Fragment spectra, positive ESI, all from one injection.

{"spectrum_id": 1, "precursor_mz": 284.2950, "precursor_charge": "1+", "peaks": [[85.101, 999, "C6H13+"], [86.103, 69], [97.101, 63, "C7H13+"], [99.117, 548, "C7H15+"], [100.119, 49], [113.131, 343, "C8H17+"], [127.147, 479, "C9H19+"], [141.163, 210, "C10H21+"], [155.180, 229, "C11H23+"], [156.183, 53], [169.195, 178, "C12H25+"], [183.211, 69, "C13H27+"], [225.256, 135, "C16H33+"], [226.257, 68]]}
Composition C18H38NO+; not identified further. (p = 0.99). RT 8.3 min.

{"spectrum_id": 2, "precursor_mz": 405.3223, "precursor_charge": "1+", "peaks": [[85.028, 926, "C4H5O2+"], [91.039, 336, "C3H7O3+"], [97.030, 381, "C5H5O2+"], [113.135, 103], [127.039, 999, "C6H7O3+"], [133.089, 102], [145.050, 965, "C6H9O4+"], [146.053, 142], [163.059, 813, "C6H11O5+"], [164.062, 136], [221.865, 105], [265.280, 107], [295.204, 116], [299.190, 112]]}
Likely formula C22H44O6 ([M+H]+, ion C22H45O6+). Class: Fatty Acyls. (p = 0.93). RT 6.8 min.
Possible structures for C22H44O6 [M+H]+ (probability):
2-hexadecoxy-6-(hydroxymethyl)oxane-3,4,5-triol, CCCCCCCCCCCCCCCCOC1OC(CO)C(O)C(O)C1O, p=0.48
not listed, p=0.52

{"spectrum_id": 3, "precursor_mz": 567.3729, "precursor_charge": "1+", "peaks": [[85.028, 394, "C4H5O2+"], [91.039, 150, "C3H7O3+"], [97.030, 160], [115.038, 94, "C5H7O3+"], [127.039, 275, "C6H7O3+"], [135.161, 54], [145.050, 999, "C6H9O4+"], [146.052, 165], [163.061, 867, "C6H11O5+"], [164.064, 142], [177.127, 54, "C12H17O+"], [325.112, 202, "C12H21O10+"], [326.116, 59], [405.323, 85, "C22H45O6+"]]}
Likely formula C28H54O11 ([M+H]+, ion C28H55O11+). (p = 0.96). RT 6.3 min.
Possible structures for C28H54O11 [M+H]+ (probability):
CCCCCCCCCCCCCCCCOC1OC(CO)C(OC2OC(CO)C(O)C(O)C2O)C(O)C1O, p=0.11
CCCCCCCCCCCCCCCCOC1OC(CO)C(O)C(O)C1OC1OC(CO)C(O)C(O)C1O, p=0.09
not listed, p=0.80

{"spectrum_id": 4, "precursor_mz": 433.1127, "precursor_charge": "1+", "peaks": [[98.874, 72], [212.100, 81], [219.076, 145], [243.073, 127], [253.053, 75], [271.061, 999, "C15H11O5+"], [272.064, 209], [273.079, 75], [294.993, 94], [333.115, 94], [386.951, 86], [391.233, 83], [405.232, 101], [433.111, 154, "precursor"]]}
Composition C21H21O10+; not identified further. Class: Flavonoids. (p = 0.99). RT 3.0 min.

{"spectrum_id": 5, "precursor_mz": 567.3735, "precursor_charge": "1+", "peaks": [[85.029, 460, "C4H5O2+"], [87.046, 126], [97.028, 327, "C5H5O2+"], [110.035, 145], [127.038, 272, "C6H7O3+"], [128.038, 113], [145.051, 651, "C6H9O4+"], [146.054, 212], [163.061, 999, "C6H11O5+"], [164.059, 151], [225.254, 121], [325.110, 394, "C12H21O10+"], [386.094, 117], [489.230, 126]]}
Likely formula C28H54O11 ([M+H]+, ion C28H55O11+). (p = 0.92). RT 6.0 min.
Possible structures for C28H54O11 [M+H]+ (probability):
CCCCCCCCCCCCCCCCOC1OC(CO)C(OC2OC(CO)C(O)C(O)C2O)C(O)C1O, p=0.11
CCCCCCCCCCCCCCCCOC1OC(CO)C(O)C(O)C1OC1OC(CO)C(O)C(O)C1O, p=0.09
not listed, p=0.80

{"spectrum_id": 6, "precursor_mz": 139.0761, "precursor_charge": "1+", "peaks": [[77.038, 17], [91.054, 29], [93.070, 140, "C7H9+"], [95.049, 317, "C6H7O+"], [96.052, 22], [98.020, 11], [103.054, 27], [105.051, 11], [113.967, 11], [121.065, 999, "C8H9O+"], [122.069, 98], [122.091, 12], [137.043, 11], [139.076, 304, "precursor"]]}
Composition C8H11O2+; not identified further. (p = 1.00). RT 2.9 min.

{"spectrum_id": 7, "precursor_mz": 284.2959, "precursor_charge": "1+", "peaks": [[85.102, 999, "C6H13+"], [86.104, 187], [99.117, 594, "C7H15+"], [111.120, 96], [113.133, 499, "C8H17+"], [127.147, 368, "C9H19+"], [128.150, 136], [141.165, 362, "C10H21+"], [142.167, 117], [155.180, 259, "C11H23+"], [169.193, 168], [184.217, 113], [225.262, 222], [226.268, 99]]}
Composition C18H38NO+; not identified further. (p = 0.99). RT 8.3 min.

{"spectrum_id": 8, "precursor_mz": 567.3734, "precursor_charge": "1+", "peaks": [[85.028, 314, "C4H5O2+"], [91.039, 148, "C3H7O3+"], [97.028, 110, "C5H5O2+"], [109.028, 121, "C6H5O2+"], [127.039, 393, "C6H7O3+"], [145.049, 999, "C6H9O4+"], [146.051, 112], [163.062, 862], [164.062, 66], [168.112, 68], [207.012, 65, "C6H7O8+"], [313.117, 65], [325.117, 131], [405.320, 303, "C22H45O6+"]]}
Likely formula C28H54O11 ([M+H]+, ion C28H55O11+). (p = 0.95). RT 6.1 min.
Possible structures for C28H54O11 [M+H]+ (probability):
CCCCCCCCCCCCCCCCOC1OC(CO)C(OC2OC(CO)C(O)C(O)C2O)C(O)C1O, p=0.11
CCCCCCCCCCCCCCCCOC1OC(CO)C(O)C(O)C1OC1OC(CO)C(O)C(O)C1O, p=0.09
not listed, p=0.80

{"spectrum_id": 9, "precursor_mz": 567.3727, "precursor_charge": "1+", "peaks": [[85.027, 396, "C4H5O2+"], [91.039, 131, "C3H7O3+"], [97.027, 237, "C5H5O2+"], [109.029, 63, "C6H5O2+"], [127.039, 329, "C6H7O3+"], [143.067, 64], [145.050, 859, "C6H9O4+"], [146.052, 80], [163.060, 999, "C6H11O5+"], [164.062, 94], [181.020, 61], [325.113, 191, "C12H21O10+"], [351.109, 64], [483.185, 69]]}
Likely formula C28H54O11 ([M+H]+, ion C28H55O11+). (p = 0.95). RT 6.3 min.
Possible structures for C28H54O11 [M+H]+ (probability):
CCCCCCCCCCCCCCCCOC1OC(CO)C(OC2OC(CO)C(O)C(O)C2O)C(O)C1O, p=0.11
CCCCCCCCCCCCCCCCOC1OC(CO)C(O)C(O)C1OC1OC(CO)C(O)C(O)C1O, p=0.09
not listed, p=0.80

{"spectrum_id": 10, "precursor_mz": 405.3220, "precursor_charge": "1+", "peaks": [[85.029, 647, "C4H5O2+"], [86.032, 61], [87.042, 36], [91.038, 170, "C3H7O3+"], [97.028, 256, "C5H5O2+"], [98.031, 52], [99.044, 74, "C5H7O2+"], [100.049, 30], [109.029, 98, "C6H5O2+"], [127.039, 345, "C6H7O3+"], [145.050, 999, "C6H9O4+"], [146.053, 136], [163.061, 259, "C6H11O5+"], [164.063, 29]]}
Likely formula C22H44O6 ([M+H]+, ion C22H45O6+). Class: Fatty Acyls. (p = 0.97). RT 6.8 min.
Possible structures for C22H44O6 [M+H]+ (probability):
2-hexadecoxy-6-(hydroxymethyl)oxane-3,4,5-triol, CCCCCCCCCCCCCCCCOC1OC(CO)C(O)C(O)C1O, p=0.50
not listed, p=0.50

{"spectrum_id": 11, "precursor_mz": 567.3731, "precursor_charge": "1+", "peaks": [[85.027, 178, "C4H5O2+"], [97.009, 90], [97.029, 82, "C5H5O2+"], [109.029, 106, "C6H5O2+"], [119.104, 88], [127.040, 136], [145.049, 832, "C6H9O4+"], [146.052, 113], [147.056, 121], [163.060, 999, "C6H11O5+"], [164.064, 115], [286.175, 90], [325.113, 253, "C12H21O10+"], [496.140, 88]]}
Likely formula C28H54O11 ([M+H]+, ion C28H55O11+). (p = 0.93). RT 6.0 min.
Possible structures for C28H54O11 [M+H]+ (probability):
CCCCCCCCCCCCCCCCOC1OC(CO)C(OC2OC(CO)C(O)C(O)C2O)C(O)C1O, p=0.11
CCCCCCCCCCCCCCCCOC1OC(CO)C(O)C(O)C1OC1OC(CO)C(O)C(O)C1O, p=0.09
not listed, p=0.80

{"spectrum_id": 12, "precursor_mz": 139.0391, "precursor_charge": "1+", "peaks": [[92.059, 92], [94.038, 64], [95.049, 221, "C6H7O+"], [121.028, 380, "C7H5O2+"], [121.070, 85], [139.039, 999, "precursor"]]}
Composition C7H7O3+; not identified further. May be an in-source fragment. (p = 1.00). RT 4.3 min.

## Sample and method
Study organism: Homo sapiens
Acquired on: maXis
Sample metadata: material: personal beauty product; method: UPLC-Q-TOF maXis positive mode
Study: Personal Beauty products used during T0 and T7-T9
